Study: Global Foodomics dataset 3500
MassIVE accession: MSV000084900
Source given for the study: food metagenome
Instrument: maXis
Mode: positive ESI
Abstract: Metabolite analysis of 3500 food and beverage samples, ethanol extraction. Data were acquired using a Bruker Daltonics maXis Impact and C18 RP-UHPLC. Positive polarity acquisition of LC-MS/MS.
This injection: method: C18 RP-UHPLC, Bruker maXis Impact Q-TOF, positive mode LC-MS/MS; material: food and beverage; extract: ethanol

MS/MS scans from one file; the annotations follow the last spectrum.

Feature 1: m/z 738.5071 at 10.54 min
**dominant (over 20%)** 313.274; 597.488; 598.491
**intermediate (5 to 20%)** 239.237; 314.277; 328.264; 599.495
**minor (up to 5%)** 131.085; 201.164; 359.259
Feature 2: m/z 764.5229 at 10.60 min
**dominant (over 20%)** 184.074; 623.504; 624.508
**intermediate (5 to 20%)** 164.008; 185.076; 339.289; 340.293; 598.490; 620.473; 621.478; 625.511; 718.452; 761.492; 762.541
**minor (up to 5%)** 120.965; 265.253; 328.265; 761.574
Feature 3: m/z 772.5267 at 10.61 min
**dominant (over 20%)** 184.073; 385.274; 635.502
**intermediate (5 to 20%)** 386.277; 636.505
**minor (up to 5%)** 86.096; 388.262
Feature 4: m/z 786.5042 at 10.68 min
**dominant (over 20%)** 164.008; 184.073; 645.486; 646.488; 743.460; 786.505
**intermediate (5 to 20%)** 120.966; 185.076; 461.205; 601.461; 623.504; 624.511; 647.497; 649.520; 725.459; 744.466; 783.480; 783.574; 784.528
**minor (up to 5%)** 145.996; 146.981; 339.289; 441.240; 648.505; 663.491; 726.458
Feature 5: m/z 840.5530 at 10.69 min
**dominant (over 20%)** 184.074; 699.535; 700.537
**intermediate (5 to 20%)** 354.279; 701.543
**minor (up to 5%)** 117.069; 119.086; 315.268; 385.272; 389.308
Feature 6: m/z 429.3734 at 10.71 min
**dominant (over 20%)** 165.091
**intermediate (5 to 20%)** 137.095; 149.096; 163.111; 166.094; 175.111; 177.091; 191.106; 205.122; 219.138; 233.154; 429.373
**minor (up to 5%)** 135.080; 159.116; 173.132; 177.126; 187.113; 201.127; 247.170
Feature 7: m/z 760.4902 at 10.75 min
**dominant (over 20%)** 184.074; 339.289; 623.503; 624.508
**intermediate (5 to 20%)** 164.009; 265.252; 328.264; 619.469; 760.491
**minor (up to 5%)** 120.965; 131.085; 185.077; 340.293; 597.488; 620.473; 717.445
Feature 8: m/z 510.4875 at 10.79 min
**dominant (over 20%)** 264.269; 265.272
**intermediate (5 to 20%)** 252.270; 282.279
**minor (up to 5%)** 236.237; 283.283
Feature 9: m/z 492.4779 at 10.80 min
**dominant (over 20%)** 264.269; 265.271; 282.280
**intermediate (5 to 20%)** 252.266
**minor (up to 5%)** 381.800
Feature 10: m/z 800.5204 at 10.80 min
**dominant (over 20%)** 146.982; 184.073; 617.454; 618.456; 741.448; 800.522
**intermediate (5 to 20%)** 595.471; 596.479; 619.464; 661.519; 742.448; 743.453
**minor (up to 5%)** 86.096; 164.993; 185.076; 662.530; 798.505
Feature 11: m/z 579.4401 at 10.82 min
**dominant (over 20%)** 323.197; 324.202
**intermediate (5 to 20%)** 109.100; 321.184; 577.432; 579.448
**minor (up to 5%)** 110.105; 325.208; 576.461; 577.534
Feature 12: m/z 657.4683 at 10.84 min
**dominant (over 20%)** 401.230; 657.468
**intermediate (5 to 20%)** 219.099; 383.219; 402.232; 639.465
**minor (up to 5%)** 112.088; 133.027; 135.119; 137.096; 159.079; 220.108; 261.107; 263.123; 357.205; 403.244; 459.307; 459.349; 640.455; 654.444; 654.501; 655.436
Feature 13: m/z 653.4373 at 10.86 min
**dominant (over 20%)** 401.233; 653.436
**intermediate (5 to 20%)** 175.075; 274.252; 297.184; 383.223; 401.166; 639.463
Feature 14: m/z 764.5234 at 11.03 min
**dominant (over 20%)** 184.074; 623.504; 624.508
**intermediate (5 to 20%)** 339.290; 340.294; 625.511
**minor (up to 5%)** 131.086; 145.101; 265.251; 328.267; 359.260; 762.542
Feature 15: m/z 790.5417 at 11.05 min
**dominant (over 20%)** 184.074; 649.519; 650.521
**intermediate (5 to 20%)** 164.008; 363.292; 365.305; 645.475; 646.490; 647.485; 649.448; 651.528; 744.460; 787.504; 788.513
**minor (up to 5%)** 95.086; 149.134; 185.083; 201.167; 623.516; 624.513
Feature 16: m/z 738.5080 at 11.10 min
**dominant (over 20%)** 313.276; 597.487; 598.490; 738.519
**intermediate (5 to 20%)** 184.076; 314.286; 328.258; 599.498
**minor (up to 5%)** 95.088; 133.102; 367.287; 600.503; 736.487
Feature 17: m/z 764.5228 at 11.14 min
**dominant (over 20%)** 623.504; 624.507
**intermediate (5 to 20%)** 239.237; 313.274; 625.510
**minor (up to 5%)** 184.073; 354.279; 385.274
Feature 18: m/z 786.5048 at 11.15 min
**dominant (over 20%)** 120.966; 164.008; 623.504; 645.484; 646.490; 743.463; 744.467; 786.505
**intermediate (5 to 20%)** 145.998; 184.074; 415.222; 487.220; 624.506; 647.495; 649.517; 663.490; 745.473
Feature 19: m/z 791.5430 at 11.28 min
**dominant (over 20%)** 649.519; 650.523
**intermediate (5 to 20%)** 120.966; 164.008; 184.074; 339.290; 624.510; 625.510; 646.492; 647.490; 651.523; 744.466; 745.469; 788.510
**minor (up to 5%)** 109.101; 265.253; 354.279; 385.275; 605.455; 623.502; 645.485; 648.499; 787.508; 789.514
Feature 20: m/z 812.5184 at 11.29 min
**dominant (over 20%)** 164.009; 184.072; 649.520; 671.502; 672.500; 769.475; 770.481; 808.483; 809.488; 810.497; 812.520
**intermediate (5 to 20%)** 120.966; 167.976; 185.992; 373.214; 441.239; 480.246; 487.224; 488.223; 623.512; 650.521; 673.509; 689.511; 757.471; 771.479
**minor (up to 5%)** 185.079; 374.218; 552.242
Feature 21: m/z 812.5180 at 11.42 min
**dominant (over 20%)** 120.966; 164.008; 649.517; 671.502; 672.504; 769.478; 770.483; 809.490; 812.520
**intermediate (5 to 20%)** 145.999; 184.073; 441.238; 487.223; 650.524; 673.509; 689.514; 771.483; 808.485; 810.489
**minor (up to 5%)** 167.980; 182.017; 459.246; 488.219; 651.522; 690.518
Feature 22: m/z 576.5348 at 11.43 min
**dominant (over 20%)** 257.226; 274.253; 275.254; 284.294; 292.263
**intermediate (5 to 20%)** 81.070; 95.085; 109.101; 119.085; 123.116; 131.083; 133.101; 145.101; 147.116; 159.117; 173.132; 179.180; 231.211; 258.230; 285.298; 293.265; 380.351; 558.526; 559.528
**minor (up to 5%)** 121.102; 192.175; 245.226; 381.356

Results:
1 (738.5071): Level 3: PE 36:5 | C41H72NO8P | [M+H]+. Sum composition; the individual chains are not resolved.
Fragment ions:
  597.488 C39H65O4+
  328.264 C22H34NO+
  313.274 C19H37O3+
  239.237 C16H31O+
2 (764.5229): The ion is C43H75NO8P+. Likely class: Glycerophospholipids. Estimated probability 0.99.
Fragment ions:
  623.504 C41H67O4+
  339.289 C21H39O3+
  265.253 C18H33O+
3 (772.5267): The ion is C45H75NO7P+. Likely class: Glycerophospholipids. Estimated probability 0.97.
Fragment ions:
  385.274 C25H37O3+
4 (786.5042): The ion is C43H74NNaO8P+. Likely class: Glycerophospholipids.
Fragment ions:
  786.505 C43H74NNaO8P+ (precursor)
  743.460 C41H69NaO8P+
  623.504 C41H67O4+
  461.205 C23H35NaO6P+
  339.289 C21H39O3+
  164.008 C2H8NNaO4P+
  146.981 C2H5NaO4P+
5 (840.5530): The ion is C49H79NO8P+. Likely class: Glycerophospholipids.
Fragment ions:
  699.535 C47H71O4+
  354.279 C24H36NO+
  315.268 C22H35O+
6 (429.3734): The ion is C29H49O2+. Likely class: Prenol lipids. Estimated probability 0.96.
Fragment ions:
  429.373 C29H49O2+ (precursor)
  233.154 C15H21O2+
  219.138 C14H19O2+
  205.122 C13H17O2+
  201.127 C14H17O+
  191.106 C12H15O2+
  177.091 C11H13O2+
  175.111 C12H15O+
  165.091 C10H13O2+
  163.111 C11H15O+
  149.096 C10H13O+
  137.095 C9H13O+
  135.080 C9H11O+
7 (760.4902): Formula only (level 4): ion C43H71NO8P+; adduct uncertain.
Fragment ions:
  760.491 C43H71NO8P+ (precursor)
  717.445 C41H66O8P+
  623.503 C41H67O4+
  339.289 C21H39O3+
  328.264 C22H34NO+
  265.252 C18H33O+
8 (510.4875): Level 3: Cer 18:1;O2/14:0 | C32H63NO3 | [M+H]+. Double-bond positions are not determined.
Fragment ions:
  282.279 C18H36NO+
  264.269 C18H34N+
  236.237 C16H30N+
9 (492.4779): [M+H-H2O]+ of Cer 18:1;O2/14:0, C32H63NO3 (rule-based lipid annotation).
Fragment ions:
  282.280 C18H36NO+
  264.269 C18H34N+
10 (800.5204): The ion is C44H76NNaO8P+. Likely class: Glycerophospholipids. Estimated probability 0.98.
Fragment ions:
  800.522 C44H76NNaO8P+ (precursor)
  741.448 C41H67NaO8P+
  146.982 C2H5NaO4P+
  86.096 C5H12N+
11 (579.4401): Unknown.
12 (657.4683): Unassigned.
13 (653.4373): Unassigned.
14 (764.5234): The ion is C43H75NO8P+.
Fragment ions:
  623.504 C41H67O4+
  339.290 C21H39O3+
  145.101 C11H13+
15 (790.5417): The ion is C45H77NO8P+. Likely class: Glycerophospholipids.
Fragment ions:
  649.519 C43H69O4+
  365.305 C23H41O3+
16 (738.5080): The ion is C41H73NO8P+. Likely class: Glycerophospholipids. Estimated probability 1.00.
Fragment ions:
  597.487 C39H65O4+
  313.276 C22H35N+•
17 (764.5228): Level 3: PE 38:6 | C43H74NO8P | [M+H]+.
Fragment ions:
  623.504 C41H67O4+
  354.279 C24H36NO+
  313.274 C19H37O3+
  239.237 C16H31O+
18 (786.5048): The ion is C43H74NNaO8P+. Likely class: Glycerophospholipids. Estimated probability 0.98.
Fragment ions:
  786.505 C43H74NNaO8P+ (precursor)
  744.467 C41H70NaO8P+•
  743.463 C41H69NaO8P+
  649.517 C41H70NaO4+
  623.504 C41H67O4+
  487.220 C25H37NaO6P+
  164.008 C2H8NNaO4P+
  145.998 C2H6NNaO3P+
19 (791.5430): No confident match or formula.
20 (812.5184): The ion is C45H76NNaO8P+. Likely class: Glycerophospholipids.
Fragment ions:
  812.520 C45H76NNaO8P+ (precursor)
  769.475 C43H71NaO8P+
  649.520 C43H69O4+
  487.224 C27H36O6P+
  480.246 C23H40NNaO6P+
  185.992 C4H6NNaO4P+
  185.079 C7H14NaO4+
21 (812.5180): The ion is C45H76NNaO8P+. Likely class: Glycerophospholipids.
Fragment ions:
  812.520 C45H76NNaO8P+ (precursor)
  770.483 C43H72NaO8P+•
  769.478 C43H71NaO8P+
  488.219 C26H35NO6P+
  164.008 C2H8NNaO4P+
22 (576.5348): Likely formula C37H69NO3 ([M+H]+, ion C37H70NO3+). Likely class: Sphingolipids. Estimated probability 0.97.
Fragment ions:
  380.351 C24H46NO2+
  292.263 C19H34NO+
  284.294 C18H38NO+
  274.253 C19H32N+
  257.226 C19H29+
  245.226 C18H29+
  231.211 C17H27+
  179.180 C13H23+
  173.132 C13H17+
  159.117 C12H15+
  147.116 C11H15+
  145.101 C11H13+
  133.101 C10H13+
  123.116 C9H15+
  119.085 C9H11+
  109.101 C8H13+
  95.085 C7H11+
  81.070 C6H9+
